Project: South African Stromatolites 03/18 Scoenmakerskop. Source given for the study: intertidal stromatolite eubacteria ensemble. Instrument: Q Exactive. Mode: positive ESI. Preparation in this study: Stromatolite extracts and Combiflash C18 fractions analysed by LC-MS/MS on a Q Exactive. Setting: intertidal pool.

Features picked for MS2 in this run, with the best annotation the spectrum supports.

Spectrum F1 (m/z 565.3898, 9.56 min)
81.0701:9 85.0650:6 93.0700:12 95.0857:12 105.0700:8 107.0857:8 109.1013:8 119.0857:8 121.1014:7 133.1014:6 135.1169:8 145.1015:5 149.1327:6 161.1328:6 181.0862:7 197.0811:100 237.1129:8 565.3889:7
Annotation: Ion formula probably C36H53O5+.
Peaks:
565.3889 = C36H53O5+ (precursor)
237.1129 = C13H17O4+
197.0811 = C10H13O4+
181.0862 = C10H13O3+
161.1328 = C12H17+
149.1327 = C11H17+
145.1015 = C11H13+
135.1169 = C10H15+
133.1014 = C10H13+
119.0857 = C9H11+
109.1013 = C8H13+
107.0857 = C8H11+
105.0700 = C8H9+
95.0857 = C7H11+
93.0700 = C7H9+
85.0650 = C5H9O+
81.0701 = C6H9+

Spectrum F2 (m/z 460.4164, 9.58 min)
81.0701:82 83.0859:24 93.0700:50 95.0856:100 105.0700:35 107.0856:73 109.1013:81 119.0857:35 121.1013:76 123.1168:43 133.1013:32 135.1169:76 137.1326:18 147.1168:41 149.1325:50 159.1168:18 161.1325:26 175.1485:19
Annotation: Ion C30H54NO2+, likely [M+NH4]+ of C30H50O2; structure open. Likely class: Prenol lipids.
Chance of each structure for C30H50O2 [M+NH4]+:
diepoxysqualene, CC(=CCCC=C(C)CCC=C(C)CCC1OC1(C)C)CCC=C(C)CCC1OC1(C)C, p=20%
CC(=CCCC=C(C)CCC1OC1(C)C)CCC=C(C)CCC=C(C)CCC1OC1(C)C, p=3%
none of these, p=77%
Peaks:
175.1485 = C13H19+
161.1325 = C12H17+
159.1168 = C12H15+
149.1325 = C11H17+
147.1168 = C11H15+
137.1326 = C10H17+
135.1169 = C10H15+
133.1013 = C10H13+
123.1168 = C9H15+
119.0857 = C9H11+
109.1013 = C8H13+
107.0856 = C8H11+
105.0700 = C8H9+
95.0856 = C7H11+
93.0700 = C7H9+
83.0859 = C6H11+
81.0701 = C6H9+

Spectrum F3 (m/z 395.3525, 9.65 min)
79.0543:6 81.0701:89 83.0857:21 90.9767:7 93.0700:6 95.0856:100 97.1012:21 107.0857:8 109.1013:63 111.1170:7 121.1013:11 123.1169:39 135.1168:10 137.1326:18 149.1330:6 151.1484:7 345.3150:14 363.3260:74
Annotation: The ion is C25H47O3+.
Peaks:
363.3260 = C24H43O2+
345.3150 = C24H41O+
151.1484 = C11H19+
149.1330 = C11H17+
137.1326 = C10H17+
135.1168 = C10H15+
123.1169 = C9H15+
111.1170 = C8H15+
109.1013 = C8H13+
107.0857 = C8H11+
97.1012 = C7H13+
95.0856 = C7H11+
93.0700 = C7H9+
83.0857 = C6H11+
81.0701 = C6H9+
79.0543 = C6H7+

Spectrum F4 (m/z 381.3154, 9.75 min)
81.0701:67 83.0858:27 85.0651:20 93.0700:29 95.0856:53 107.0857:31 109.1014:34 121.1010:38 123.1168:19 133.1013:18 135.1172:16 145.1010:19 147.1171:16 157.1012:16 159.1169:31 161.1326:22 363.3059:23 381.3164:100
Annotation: The ion is C27H41O+.
Peaks:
381.3164 = C27H41O+ (precursor)
363.3059 = C27H39+
161.1326 = C12H17+
159.1169 = C12H15+
157.1012 = C12H13+
147.1171 = C11H15+
145.1010 = C11H13+
135.1172 = C10H15+
133.1013 = C10H13+
123.1168 = C9H15+
109.1014 = C8H13+
107.0857 = C8H11+
95.0856 = C7H11+
93.0700 = C7H9+
85.0651 = C5H9O+
83.0858 = C6H11+
81.0701 = C6H9+

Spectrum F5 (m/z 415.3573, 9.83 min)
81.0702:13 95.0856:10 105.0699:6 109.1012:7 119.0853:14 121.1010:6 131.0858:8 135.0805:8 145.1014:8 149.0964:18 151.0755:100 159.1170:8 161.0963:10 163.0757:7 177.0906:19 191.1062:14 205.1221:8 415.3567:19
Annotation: Ion formula probably C28H47O2+.
Peaks:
415.3567 = C28H47O2+ (precursor)
205.1221 = C13H17O2+
191.1062 = C12H15O2+
177.0906 = C11H13O2+
163.0757 = C10H11O2+
161.0963 = C11H13O+
159.1170 = C12H15+
151.0755 = C9H11O2+
149.0964 = C10H13O+
145.1014 = C11H13+
135.0805 = C9H11O+
131.0858 = C10H11+
119.0853 = C9H11+
109.1012 = C8H13+
105.0699 = C8H9+
95.0856 = C7H11+
81.0702 = C6H9+

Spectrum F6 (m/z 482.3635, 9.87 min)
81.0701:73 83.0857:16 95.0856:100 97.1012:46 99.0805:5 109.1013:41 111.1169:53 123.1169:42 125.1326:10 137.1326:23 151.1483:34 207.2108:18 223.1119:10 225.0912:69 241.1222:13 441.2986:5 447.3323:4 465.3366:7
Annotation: The ion is C31H48NO3+.
Peaks:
465.3366 = C31H45O3+
241.1222 = C16H17O2+
225.0912 = C15H13O2+
223.1119 = C16H15O+
207.2108 = C15H27+
151.1483 = C11H19+
137.1326 = C10H17+
125.1326 = C9H17+
123.1169 = C9H15+
111.1169 = C8H15+
109.1013 = C8H13+
99.0805 = C6H11O+
97.1012 = C7H13+
95.0856 = C7H11+
83.0857 = C6H11+
81.0701 = C6H9+

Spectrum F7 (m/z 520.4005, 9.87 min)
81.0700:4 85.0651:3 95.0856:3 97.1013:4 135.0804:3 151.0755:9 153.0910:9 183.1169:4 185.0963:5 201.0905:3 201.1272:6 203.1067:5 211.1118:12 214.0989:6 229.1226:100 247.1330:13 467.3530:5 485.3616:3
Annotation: The ion is C31H54NO5+.
Peaks:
467.3530 = C31H47O3+
247.1330 = C15H19O3+
229.1226 = C15H17O2+
211.1118 = C15H15O+
203.1067 = C13H15O2+
201.1272 = C14H17O+
185.0963 = C13H13O+
153.0910 = C9H13O2+
151.0755 = C9H11O2+

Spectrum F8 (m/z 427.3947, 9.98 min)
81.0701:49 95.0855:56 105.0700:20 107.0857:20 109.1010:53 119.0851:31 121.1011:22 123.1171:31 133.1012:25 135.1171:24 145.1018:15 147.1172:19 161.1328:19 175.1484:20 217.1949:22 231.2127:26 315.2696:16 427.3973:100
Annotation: C30H50O, [M+H]+: lanosterol or an isomer (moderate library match). C12(C)CCC(C(C)CCC=C(C)C)C1(C)CCC1=C2CCC2C1(C)CCC(O)C2(C)C. Compound class: Lipids and lipid-like molecules / Prenol lipids.
Peaks:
427.3973 = C30H51O+ (precursor)
161.1328 = C12H17+
147.1172 = C11H15+
135.1171 = C10H15+
133.1012 = C10H13+
123.1171 = C9H15+
119.0851 = C9H11+
109.1010 = C8H13+
107.0857 = C8H11+
105.0700 = C8H9+
95.0855 = C7H11+
81.0701 = C6H9+

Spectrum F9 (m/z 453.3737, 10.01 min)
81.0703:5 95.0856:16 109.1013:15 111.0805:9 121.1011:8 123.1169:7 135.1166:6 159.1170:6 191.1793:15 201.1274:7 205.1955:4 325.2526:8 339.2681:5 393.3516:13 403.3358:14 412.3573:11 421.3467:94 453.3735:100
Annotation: The ion is C31H49O2+.
Chance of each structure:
CC(CC=CC(C)(C)C)C1CCC2(C)C3C(O)C=C4C(CCC(O)C4(C)C)C3(C=O)CCC12C as [M+H-H2O]+, p=6%
Cornusalterin I, COC(C=C(C)C)CC(C)C1CCC2(C)C3=CCC4C(C)(C)C(=O)CCC4(C)C3=CCC12C as [M+H]+, p=4%
none of these, p=90%
Peaks:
453.3735 = C31H49O2+ (precursor)
421.3467 = C30H45O+
403.3358 = C30H43+
393.3516 = C29H45+
339.2681 = C24H35O+
325.2526 = C23H33O+
205.1955 = C15H25+
201.1274 = C14H17O+
191.1793 = C14H23+
159.1170 = C12H15+
135.1166 = C10H15+
123.1169 = C9H15+
111.0805 = C7H11O+
109.1013 = C8H13+
95.0856 = C7H11+
81.0703 = C6H9+

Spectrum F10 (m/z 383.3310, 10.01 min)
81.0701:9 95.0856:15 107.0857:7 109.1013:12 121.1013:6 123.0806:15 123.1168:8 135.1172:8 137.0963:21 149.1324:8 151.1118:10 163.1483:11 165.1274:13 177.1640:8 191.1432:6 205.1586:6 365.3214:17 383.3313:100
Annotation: The ion is C27H43O+.
Peaks:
383.3313 = C27H43O+ (precursor)
365.3214 = C27H41+
205.1586 = C14H21O+
191.1432 = C13H19O+
177.1640 = C13H21+
165.1274 = C11H17O+
163.1483 = C12H19+
151.1118 = C10H15O+
149.1324 = C11H17+
137.0963 = C9H13O+
135.1172 = C10H15+
123.1168 = C9H15+
123.0806 = C8H11O+
109.1013 = C8H13+
107.0857 = C8H11+
95.0856 = C7H11+
81.0701 = C6H9+

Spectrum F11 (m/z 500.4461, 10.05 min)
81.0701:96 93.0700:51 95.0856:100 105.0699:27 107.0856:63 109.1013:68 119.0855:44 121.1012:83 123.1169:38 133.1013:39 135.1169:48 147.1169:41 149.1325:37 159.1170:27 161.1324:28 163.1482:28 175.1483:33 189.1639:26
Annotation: Ion C33H58NO2+, likely [M+NH4]+ of C33H54O2; structure open. Likely class: Prenol lipids.
Peaks:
189.1639 = C14H21+
175.1483 = C13H19+
163.1482 = C12H19+
161.1324 = C12H17+
159.1170 = C12H15+
149.1325 = C11H17+
147.1169 = C11H15+
135.1169 = C10H15+
133.1013 = C10H13+
123.1169 = C9H15+
119.0855 = C9H11+
109.1013 = C8H13+
107.0856 = C8H11+
105.0699 = C8H9+
95.0856 = C7H11+
93.0700 = C7H9+
81.0701 = C6H9+

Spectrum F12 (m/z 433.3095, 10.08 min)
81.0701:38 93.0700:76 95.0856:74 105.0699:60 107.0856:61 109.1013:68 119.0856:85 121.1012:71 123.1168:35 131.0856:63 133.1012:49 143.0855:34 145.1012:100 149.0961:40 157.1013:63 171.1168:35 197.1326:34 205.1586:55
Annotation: The ion is C30H41O2+.
Peaks:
205.1586 = C14H21O+
197.1326 = C15H17+
171.1168 = C13H15+
157.1013 = C12H13+
149.0961 = C10H13O+
145.1012 = C11H13+
143.0855 = C11H11+
133.1012 = C10H13+
131.0856 = C10H11+
123.1168 = C9H15+
119.0856 = C9H11+
109.1013 = C8H13+
107.0856 = C8H11+
105.0699 = C8H9+
95.0856 = C7H11+
93.0700 = C7H9+
81.0701 = C6H9+
